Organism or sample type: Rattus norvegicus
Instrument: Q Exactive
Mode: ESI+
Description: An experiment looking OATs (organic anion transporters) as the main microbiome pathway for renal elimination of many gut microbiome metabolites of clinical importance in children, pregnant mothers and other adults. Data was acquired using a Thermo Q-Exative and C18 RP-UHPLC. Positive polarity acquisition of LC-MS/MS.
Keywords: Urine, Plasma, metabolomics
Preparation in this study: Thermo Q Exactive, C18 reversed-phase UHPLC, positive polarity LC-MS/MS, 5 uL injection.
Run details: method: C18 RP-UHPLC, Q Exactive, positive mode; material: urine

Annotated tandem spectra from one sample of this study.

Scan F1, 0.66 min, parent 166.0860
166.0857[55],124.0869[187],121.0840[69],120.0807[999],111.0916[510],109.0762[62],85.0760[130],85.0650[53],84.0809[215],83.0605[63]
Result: Likely formula C9H11NO2 ([M+H]+, ion C9H12NO2+). Confidence 0.99.
Peaks:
  166.0857 = C9H12NO2+ precursor
  120.0807 = C8H10N+ loss of CH2O2
  85.0650 = C5H9O+ loss of C4H3NO
  84.0809 = C5H10N+ loss of C4H2O2
Possible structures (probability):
  7% Phenylalanine, NC(Cc1ccccc1)C(=O)O as [M+H]+
  5% Cinnamic acid, O=C(O)C=Cc1ccccc1 as [M+NH4]+
  88% something else

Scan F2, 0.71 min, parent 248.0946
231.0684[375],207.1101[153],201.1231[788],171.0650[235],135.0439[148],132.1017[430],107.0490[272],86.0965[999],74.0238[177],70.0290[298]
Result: Ion formula C10H18NO4S+; adduct and structure open. Confidence 0.97.
Peaks:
  231.0684 = C10H15O4S+ loss of NH3
  171.0650 = C8H11O4+ loss of C2H7NS
  135.0439 = C8H7O2+
  107.0490 = C7H7O+

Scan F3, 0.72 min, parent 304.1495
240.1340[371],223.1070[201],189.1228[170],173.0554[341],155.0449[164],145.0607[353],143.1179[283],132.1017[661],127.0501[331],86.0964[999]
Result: Likely formula C12H21N3O6 ([M+H]+, ion C12H22N3O6+). Class: Polypeptides. Confidence 0.96.
Peaks:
  240.1340 = C11H18N3O3+ loss of CH2O2 + H2O
  223.1070 = C11H15N2O3+ loss of CH7NO3
  189.1228 = C8H17N2O3+
  173.0554 = C6H9N2O4+
  155.0449 = C6H7N2O3+
  145.0607 = C5H9N2O3+
  143.1179 = C7H15N2O+
  132.1017 = C6H14NO2+
  127.0501 = C5H7N2O2+
  86.0964 = C5H12N+
Possible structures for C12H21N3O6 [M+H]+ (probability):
  16% Asp-Gly-Leu, CC(C)CC(NC(=O)CNC(=O)C(N)CC(=O)O)C(=O)O
  9% Asp-Gly-Ile, CCC(C)C(NC(=O)CNC(=O)C(N)CC(=O)O)C(=O)O
  75% something else

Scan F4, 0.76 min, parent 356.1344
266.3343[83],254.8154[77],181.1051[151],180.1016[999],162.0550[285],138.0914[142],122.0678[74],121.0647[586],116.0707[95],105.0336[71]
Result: Likely formula C16H21NO8 ([M+H]+, ion C16H22NO8+). Confidence 0.96.
Peaks:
  180.1016 = C10H14NO2+
  162.0550 = C9H8NO2+
  138.0914 = C8H12NO+
  121.0647 = C8H9O+
  116.0707 = C5H10NO2+
  105.0336 = C7H5O+
Possible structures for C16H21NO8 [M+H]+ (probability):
  21% CC(=O)NCCc1ccc(OC2OC(C(=O)O)C(O)C(O)C2O)cc1 (in silico)
  79% something else

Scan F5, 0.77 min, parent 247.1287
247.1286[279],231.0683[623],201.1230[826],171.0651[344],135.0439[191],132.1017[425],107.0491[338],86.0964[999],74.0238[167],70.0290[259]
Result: Likely formula C10H18N2O5 ([M+H]+, ion C10H19N2O5+). Confidence 0.97.
Peaks:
  247.1286 = C10H19N2O5+ precursor
  201.1230 = C9H17N2O3+ loss of CH2O2
  171.0651 = C8H11O4+ loss of C2H8N2O
  135.0439 = C8H7O2+
  132.1017 = C6H14NO2+
  107.0491 = C7H7O+
  86.0964 = C5H12N+
  74.0238 = C2H4NO2+
  70.0290 = C3H4NO+

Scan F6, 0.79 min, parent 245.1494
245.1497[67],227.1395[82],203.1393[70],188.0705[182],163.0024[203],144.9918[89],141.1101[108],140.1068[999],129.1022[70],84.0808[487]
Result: Likely formula C11H20N2O4 ([M+H]+, ion C11H21N2O4+). Class: Carboxylic acids and derivatives. Confidence 0.99.
Peaks:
  245.1497 = C11H21N2O4+ precursor
  227.1395 = C11H19N2O3+ loss of H2O
  203.1393 = C9H19N2O3+ loss of C2H2O
  140.1068 = C8H14NO+
  129.1022 = C6H13N2O+
  84.0808 = C5H10N+
Possible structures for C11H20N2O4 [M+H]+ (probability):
  15% 2-acetamido-6-(propanoylamino)hexanoic acid, CCC(=O)NCCCCC(NC(C)=O)C(=O)O (in silico)
  85% something else

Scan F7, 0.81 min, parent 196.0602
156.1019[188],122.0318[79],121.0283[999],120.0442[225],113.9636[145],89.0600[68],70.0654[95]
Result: Likely formula C9H9NO4 ([M+H]+, ion C9H10NO4+). Confidence 0.98.
Peaks:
  121.0283 = C7H5O2+ loss of C2H5NO2
  120.0442 = C7H6NO+ loss of C2H4O3

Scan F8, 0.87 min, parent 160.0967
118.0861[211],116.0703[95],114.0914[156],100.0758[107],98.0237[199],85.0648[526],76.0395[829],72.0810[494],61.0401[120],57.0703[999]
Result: Ion formula C7H14NO3+; adduct and structure open. Class: Carboxylic acids and derivatives. Confidence 1.00.
Peaks:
  118.0861 = C5H12NO2+ loss of C2H2O
  116.0703 = C5H10NO2+ loss of C2H4O
  114.0914 = C6H12NO+ loss of CH2O2
  100.0758 = C5H10NO+ loss of C2H4O2
  98.0237 = C4H4NO2+ loss of C3H10O
  85.0648 = C5H9O+ loss of C2H5NO2
  76.0395 = C2H6NO2+ loss of C5H8O
  72.0810 = C4H10N+ loss of C3H4O3
  57.0703 = C4H9+

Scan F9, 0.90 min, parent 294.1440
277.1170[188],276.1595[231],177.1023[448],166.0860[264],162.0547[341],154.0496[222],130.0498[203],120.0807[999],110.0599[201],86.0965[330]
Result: Likely formula C14H19N3O4 ([M+H]+, ion C14H20N3O4+). Confidence 0.98.
Peaks:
  177.1023 = C10H13N2O+
  166.0860 = C9H12NO2+
  162.0547 = C9H8NO2+
  154.0496 = C7H8NO3+
  130.0498 = C5H8NO3+
  120.0807 = C8H10N+
  110.0599 = C6H8NO+
  86.0965 = C5H12N+

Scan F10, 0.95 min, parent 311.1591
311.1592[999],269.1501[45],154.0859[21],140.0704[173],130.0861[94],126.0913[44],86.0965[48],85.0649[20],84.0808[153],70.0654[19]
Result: Likely formula C15H22N2O5 ([M+H]+, ion C15H23N2O5+). Confidence 0.97.
Peaks:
  311.1592 = C15H23N2O5+ precursor
  269.1501 = C13H21N2O4+ loss of C2H2O
  154.0859 = C8H12NO2+
  140.0704 = C7H10NO2+
  130.0861 = C6H12NO2+
  126.0913 = C7H12NO+
  86.0965 = C5H12N+
  85.0649 = C5H9O+
  84.0808 = C5H10N+
  70.0654 = C4H8N+
Possible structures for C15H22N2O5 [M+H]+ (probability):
  7% COc1cn(CCCCC(NC(C)=O)C(=O)O)c(C)cc1=O (in silico)
  3% CCc1c(O)c(=O)ccn1CCCCC(NC(C)=O)C(=O)O (in silico)
  90% something else

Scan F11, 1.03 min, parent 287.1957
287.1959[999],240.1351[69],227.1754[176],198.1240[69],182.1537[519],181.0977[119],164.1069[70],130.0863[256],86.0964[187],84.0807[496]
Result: Best ion formula, uncertain: C14H27N2O4+. Confidence 0.65.
Peaks:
  287.1959 = C14H27N2O4+ precursor
  240.1351 = C13H20O4+•
  227.1754 = C12H23N2O2+ loss of C2H4O2
  182.1537 = C11H20NO+
  130.0863 = C6H12NO2+
  86.0964 = C5H12N+
  84.0807 = C5H10N+

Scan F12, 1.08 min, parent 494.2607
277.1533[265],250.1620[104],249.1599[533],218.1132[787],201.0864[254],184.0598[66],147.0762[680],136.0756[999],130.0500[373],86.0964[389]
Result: Likely formula C23H35N5O7 ([M+H]+, ion C23H36N5O7+). Class: Polypeptides. Confidence 0.99.
Peaks:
  277.1533 = C13H19N5O2+•
  249.1599 = C14H21N2O2+
  218.1132 = C8H16N3O4+
  201.0864 = C8H13N2O4+
  184.0598 = C8H10NO4+
  147.0762 = C5H11N2O3+
  136.0756 = C8H10NO+
  130.0500 = C5H8NO3+
  86.0964 = C5H12N+
Possible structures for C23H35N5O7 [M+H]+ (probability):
  8% CCC(C)C(NC(=O)C(N)Cc1ccc(O)cc1)C(=O)NC(C)C(=O)NC(CCC(N)=O)C(=O)O (in silico)
  6% CC(C)CC(NC(=O)C(N)Cc1ccc(O)cc1)C(=O)NC(C)C(=O)NC(CCC(N)=O)C(=O)O (in silico)
  86% something else

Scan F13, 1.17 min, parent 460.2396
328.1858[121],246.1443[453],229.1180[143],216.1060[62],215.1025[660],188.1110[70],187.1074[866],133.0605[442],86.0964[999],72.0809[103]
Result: Likely formula C19H33N5O8 ([M+H]+, ion C19H34N5O8+). Confidence 1.00.
Peaks:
  328.1858 = C15H26N3O5+
  246.1443 = C10H20N3O4+
  229.1180 = C10H17N2O4+
  215.1025 = C9H15N2O4+
  187.1074 = C8H15N2O3+
  133.0605 = C4H9N2O3+
  86.0964 = C5H12N+
  72.0809 = C4H10N+

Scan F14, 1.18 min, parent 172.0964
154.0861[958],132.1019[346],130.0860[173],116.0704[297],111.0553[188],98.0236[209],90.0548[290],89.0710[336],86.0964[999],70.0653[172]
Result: Ion formula C8H14NO3+; adduct and structure open. Confidence 0.95.
Peaks:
  154.0861 = C8H12NO2+ loss of H2O
  130.0860 = C6H12NO2+ loss of C2H2O
  116.0704 = C5H10NO2+ loss of C3H4O
  98.0236 = C4H4NO2+ loss of C4H10O
  90.0548 = C3H8NO2+ loss of C5H6O
  86.0964 = C5H12N+ loss of C3H2O3
  70.0653 = C4H8N+

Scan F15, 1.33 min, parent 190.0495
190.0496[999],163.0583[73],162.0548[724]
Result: Ion formula C10H8NO3+; adduct and structure open. Confidence 1.00.
Peaks:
  190.0496 = C10H8NO3+ precursor
  162.0548 = C9H8NO2+ loss of CO

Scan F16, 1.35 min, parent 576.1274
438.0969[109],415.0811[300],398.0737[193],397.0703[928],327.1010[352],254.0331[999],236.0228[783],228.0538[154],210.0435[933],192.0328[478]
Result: No confident match or formula.

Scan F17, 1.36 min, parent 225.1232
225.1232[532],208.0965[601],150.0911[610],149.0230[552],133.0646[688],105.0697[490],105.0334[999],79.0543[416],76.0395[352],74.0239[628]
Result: Likely formula C11H16N2O3 ([M+H]+, ion C11H17N2O3+). Confidence 0.85.
Peaks:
  225.1232 = C11H17N2O3+ precursor
  208.0965 = C11H14NO3+ loss of NH3
  150.0911 = C9H12NO+ loss of C2H5NO2
  133.0646 = C9H9O+ loss of C2H8N2O2
  105.0697 = C8H9+
  105.0334 = C7H5O+
  79.0543 = C6H7+
  76.0395 = C2H6NO2+
  74.0239 = C2H4NO2+

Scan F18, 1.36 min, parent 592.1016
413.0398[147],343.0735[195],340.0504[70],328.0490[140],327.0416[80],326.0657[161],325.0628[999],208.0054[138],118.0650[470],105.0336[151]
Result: Not annotated.

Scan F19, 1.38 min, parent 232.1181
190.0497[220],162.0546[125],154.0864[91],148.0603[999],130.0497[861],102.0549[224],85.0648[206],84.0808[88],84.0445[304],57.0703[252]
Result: Likely formula C10H17NO5 ([M+H]+, ion C10H18NO5+). Class: Carboxylic acids and derivatives. Confidence 0.99.
Peaks:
  162.0546 = C9H8NO2+ loss of CH10O3
  154.0864 = C8H12NO2+ loss of C2H6O3
  148.0603 = C5H10NO4+ loss of C5H8O
  130.0497 = C5H8NO3+
  102.0549 = C4H8NO2+
  85.0648 = C5H9O+
  84.0808 = C5H10N+
  84.0445 = C4H6NO+
  57.0703 = C4H9+

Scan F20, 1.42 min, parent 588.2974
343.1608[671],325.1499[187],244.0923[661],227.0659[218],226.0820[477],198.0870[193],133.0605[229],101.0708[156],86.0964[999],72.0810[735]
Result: Likely formula C24H41N7O10 ([M+H]+, ion C24H42N7O10+). Class: Carboxylic acids and derivatives. Confidence 1.00.
Peaks:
  244.0923 = C9H14N3O5+
  227.0659 = C9H11N2O5+
  226.0820 = C9H12N3O4+
  198.0870 = C8H12N3O3+
  133.0605 = C4H9N2O3+
  101.0708 = C4H9N2O+
  86.0964 = C5H12N+
  72.0810 = C4H10N+

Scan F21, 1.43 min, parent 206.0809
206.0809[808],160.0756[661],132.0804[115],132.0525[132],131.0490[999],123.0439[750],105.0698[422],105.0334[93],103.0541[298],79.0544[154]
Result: Likely formula C11H11NO3 ([M+H]+, ion C11H12NO3+). Confidence 0.74.
Peaks:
  206.0809 = C11H12NO3+ precursor
  160.0756 = C10H10NO+ loss of CH2O2
  132.0804 = C9H10N+ loss of C2H2O3
  131.0490 = C9H7O+ loss of C2H5NO2
  123.0439 = C7H7O2+ loss of C4H5NO
  105.0698 = C8H9+
  105.0334 = C7H5O+
  103.0541 = C8H7+
  79.0544 = C6H7+

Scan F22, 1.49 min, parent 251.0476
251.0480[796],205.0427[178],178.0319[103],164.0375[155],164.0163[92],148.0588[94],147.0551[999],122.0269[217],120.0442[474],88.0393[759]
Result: Likely formula C11H10N2O3S ([M+H]+, ion C11H11N2O3S+). Confidence 0.95.
Peaks:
  251.0480 = C11H11N2O3S+ precursor
  205.0427 = C10H9N2OS+ loss of CH2O2
  178.0319 = C9H8NOS+ loss of C2H3NO2
  164.0163 = C8H6NOS+ loss of C3H5NO2
  147.0551 = C8H7N2O+
  120.0442 = C7H6NO+
  88.0393 = C3H6NO2+
Possible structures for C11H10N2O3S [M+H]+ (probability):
  26% O=C(O)C1CSC2(N1)C(=O)Nc1ccccc12
  9% O=C(O)C1CSC2Nc3ccccc3C(=O)N21 (in silico)
  65% something else

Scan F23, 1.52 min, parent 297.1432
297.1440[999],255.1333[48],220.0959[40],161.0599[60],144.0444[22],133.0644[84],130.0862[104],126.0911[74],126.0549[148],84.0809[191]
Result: Likely formula C14H20N2O5 ([M+H]+, ion C14H21N2O5+). Class: Carboxylic acids and derivatives. Confidence 0.92.
Peaks:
  297.1440 = C14H21N2O5+ precursor
  255.1333 = C12H19N2O4+ loss of C2H2O
  220.0959 = C12H14NO3+ loss of C2H7NO2
  161.0599 = C10H9O2+
  144.0444 = C9H6NO+
  133.0644 = C9H9O+
  130.0862 = C6H12NO2+
  126.0911 = C7H12NO+
  126.0549 = C6H8NO2+
  84.0809 = C5H10N+
Possible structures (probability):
  7% CC(=O)NC(CCCCn1ccc(=O)c(O)c1C)C(=O)O as [M+H]+ (in silico)
  6% CC(=O)NC(CCCC[n+]1cc(O)cc(CO)c1)C(=O)O as [M]+
  5% CC(=O)NC(CCCCn1cc(O)c(=O)cc1C)C(=O)O as [M+H]+ (in silico)
  82% something else

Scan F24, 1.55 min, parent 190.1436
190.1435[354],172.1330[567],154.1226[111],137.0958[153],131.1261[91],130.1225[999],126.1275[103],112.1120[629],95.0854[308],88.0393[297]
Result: Likely formula C9H19NO3 ([M+H]+, ion C9H20NO3+). Confidence 0.98.
Peaks:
  190.1435 = C9H20NO3+ precursor
  172.1330 = C9H18NO2+ loss of H2O
  154.1226 = C9H16NO+ loss of 2 H2O
  137.0958 = C9H13O+ loss of 2 H2O + NH3
  130.1225 = C7H16NO+ loss of C2H4O2
  126.1275 = C8H16N+ loss of CH2O2 + H2O
  112.1120 = C7H14N+ loss of C2H6O3
  95.0854 = C7H11+ loss of C2H9NO3
  88.0393 = C3H6NO2+
Possible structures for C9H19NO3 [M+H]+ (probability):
  19% CCCCCC(O)C(N)CC(=O)O (in silico)
  3% CCCCC(O)CC(N)CC(=O)O (in silico)
  78% something else

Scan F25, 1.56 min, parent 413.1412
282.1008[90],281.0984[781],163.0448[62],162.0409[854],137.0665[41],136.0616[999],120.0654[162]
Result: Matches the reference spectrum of N6-Threonylcarbamoyladenosine. Formula C15H20N6O8, ion [M+H]+, structure n1cnc(NC(=O)NC(C(=O)O)C(C)O)c2ncn(C3OC(CO)C(O)C3O)c12. (Nucleosides, nucleotides, and analogues > Purine nucleosides).
Peaks:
  281.0984 = C10H13N6O4+
  162.0409 = C6H4N5O+
  136.0616 = C5H6N5+ protonated adenine
  120.0654 = C4H10NO3+

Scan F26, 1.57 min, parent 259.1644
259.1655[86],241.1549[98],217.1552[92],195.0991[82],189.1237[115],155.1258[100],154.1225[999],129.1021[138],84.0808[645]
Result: Likely formula C12H22N2O4 ([M+H]+, ion C12H23N2O4+). Class: Carboxylic acids and derivatives. Confidence 0.96.
Peaks:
  259.1655 = C12H23N2O4+ precursor
  241.1549 = C12H21N2O3+ loss of H2O
  217.1552 = C10H21N2O3+ loss of C2H2O
  189.1237 = C8H17N2O3+ loss of C4H6O
  154.1225 = C9H16NO+
  129.1021 = C6H13N2O+
  84.0808 = C5H10N+
Possible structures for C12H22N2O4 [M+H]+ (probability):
  20% CCCC(=O)NCCCCC(NC(C)=O)C(=O)O (in silico)
  4% CCCC(=O)NC(CCCCNC(C)=O)C(=O)O (in silico)
  76% something else

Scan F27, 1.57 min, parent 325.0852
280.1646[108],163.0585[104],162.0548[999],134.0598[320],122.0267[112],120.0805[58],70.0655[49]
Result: Likely formula C14H16N2O5S ([M+H]+, ion C14H17N2O5S+). Confidence 0.92.
Peaks:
  162.0548 = C9H8NO2+
  134.0598 = C8H8NO+
  122.0267 = C3H8NO2S+
  120.0805 = C8H10N+
  70.0655 = C4H8N+

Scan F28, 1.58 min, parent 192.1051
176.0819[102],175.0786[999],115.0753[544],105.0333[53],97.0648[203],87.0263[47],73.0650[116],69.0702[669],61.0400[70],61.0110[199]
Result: Ion formula C8H18NO2S+; adduct and structure open. Confidence 1.00.
Peaks:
  175.0786 = C8H15O2S+ loss of NH3
  115.0753 = C6H11O2+ loss of C2H7NS
  97.0648 = C6H9O+ loss of C2H9NOS
  87.0263 = C4H7S+
  73.0650 = C4H9O+
  69.0702 = C5H9+
  61.0110 = C2H5S+

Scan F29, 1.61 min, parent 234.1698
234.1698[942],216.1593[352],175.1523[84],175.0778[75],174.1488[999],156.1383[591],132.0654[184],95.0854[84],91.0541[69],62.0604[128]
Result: Likely formula C11H23NO4 ([M+H]+, ion C11H24NO4+). Confidence 0.94.
Peaks:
  234.1698 = C11H24NO4+ precursor
  216.1593 = C11H22NO3+ loss of H2O
  174.1488 = C9H20NO2+ loss of C2H4O2
  156.1383 = C9H18NO+ loss of C2H6O3
  132.0654 = C5H10NO3+
  95.0854 = C7H11+
  91.0541 = C7H7+
  62.0604 = C2H8NO+

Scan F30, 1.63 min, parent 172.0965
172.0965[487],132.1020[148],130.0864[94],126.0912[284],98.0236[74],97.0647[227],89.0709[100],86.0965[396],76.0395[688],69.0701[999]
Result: Ion formula C8H14NO3+; adduct and structure open. Class: Carboxylic acids and derivatives. Confidence 1.00.
Peaks:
  172.0965 = C8H14NO3+ precursor
  130.0864 = C6H12NO2+ loss of C2H2O
  126.0912 = C7H12NO+ loss of CH2O2
  98.0236 = C4H4NO2+ loss of C4H10O
  97.0647 = C6H9O+ loss of C2H5NO2
  86.0965 = C5H12N+ loss of C3H2O3
  76.0395 = C2H6NO2+ loss of C6H8O
  69.0701 = C5H9+

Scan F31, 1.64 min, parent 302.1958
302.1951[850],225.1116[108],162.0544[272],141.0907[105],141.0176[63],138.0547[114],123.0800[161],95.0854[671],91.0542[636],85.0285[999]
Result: Lipid: CAR 8:1;O (C15H27NO5, [M+H]+). The places of the oxygens and of any double bond are not determined.
Peaks:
  302.1951 = C15H28NO5+ precursor
  225.1116 = C12H17O4+ loss of C3H11NO
  162.0544 = C9H8NO2+
  141.0907 = C8H13O2+
  141.0176 = C6H5O4+
  138.0547 = C7H8NO2+
  123.0800 = C8H11O+
  95.0854 = C7H11+
  91.0542 = C7H7+
  85.0285 = C4H5O2+

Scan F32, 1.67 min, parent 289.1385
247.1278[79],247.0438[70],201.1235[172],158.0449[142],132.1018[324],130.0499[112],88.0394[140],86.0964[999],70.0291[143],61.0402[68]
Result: Likely formula C12H20N2O6 ([M+H]+, ion C12H21N2O6+). Class: Carboxylic acids and derivatives. Confidence 0.99.
Peaks:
  247.1278 = C10H19N2O5+ loss of C2H2O
  201.1235 = C9H17N2O3+ loss of C3H4O3
  158.0449 = C6H8NO4+
  132.1018 = C6H14NO2+
  130.0499 = C5H8NO3+
  88.0394 = C3H6NO2+
  86.0964 = C5H12N+
  70.0291 = C3H4NO+

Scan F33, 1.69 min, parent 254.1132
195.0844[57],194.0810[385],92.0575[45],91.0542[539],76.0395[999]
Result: Level 4: C11H16N3O4+.
Peaks:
  194.0810 = C10H12NO3+ loss of CH4N2O
  91.0542 = C7H7+
  76.0395 = C2H6NO2+

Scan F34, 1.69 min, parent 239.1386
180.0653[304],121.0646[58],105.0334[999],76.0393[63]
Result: Likely formula C12H15NO3 ([M+NH4]+, ion C12H19N2O3+). Confidence 0.86.
Peaks:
  180.0653 = C9H10NO3+ loss of C3H9N
  121.0646 = C8H9O+
  105.0334 = C7H5O+
  76.0393 = C2H6NO2+

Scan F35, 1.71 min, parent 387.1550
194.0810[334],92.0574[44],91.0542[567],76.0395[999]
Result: Ion formula C20H23N2O6+; adduct and structure open. Class: Carboxylic acids and derivatives. Confidence 0.98.
Peaks:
  194.0810 = C10H12NO3+
  91.0542 = C7H7+
  76.0395 = C2H6NO2+
Possible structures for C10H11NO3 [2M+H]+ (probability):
  30% Phenylacetylglycine, O=C(O)CNC(=O)Cc1ccccc1
  70% something else

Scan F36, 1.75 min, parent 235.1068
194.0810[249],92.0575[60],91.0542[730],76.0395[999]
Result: Ion formula C12H15N2O3+; adduct and structure open. Class: Carboxylic acids and derivatives. Confidence 0.98.
Peaks:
  194.0810 = C10H12NO3+ loss of C2H3N
  91.0542 = C7H7+
  76.0395 = C2H6NO2+

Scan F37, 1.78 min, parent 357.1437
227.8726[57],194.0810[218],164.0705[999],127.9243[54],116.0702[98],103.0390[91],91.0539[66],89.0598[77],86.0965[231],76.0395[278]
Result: Ion formula C19H21N2O5+; adduct and structure open. Class: Carboxylic acids and derivatives. Confidence 0.96.
Peaks:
  194.0810 = C10H12NO3+
  164.0705 = C9H10NO2+
  116.0702 = C5H10NO2+
  103.0390 = C4H7O3+
  91.0539 = C7H7+
  86.0965 = C5H12N+
  76.0395 = C2H6NO2+

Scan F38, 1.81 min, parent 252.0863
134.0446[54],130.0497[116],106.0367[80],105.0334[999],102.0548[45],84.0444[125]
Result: 2-(phenylcarbonylamino)pentanedioic acid, C12H13NO5, [M+H]+, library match (level 2). SMILES O=C(O)CCC(NC(=O)c1ccccc1)C(=O)O.
Peaks:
  130.0497 = C5H8NO3+
  105.0334 = C7H5O+ benzoyl
  102.0548 = C4H8NO2+
  84.0444 = C4H6NO+
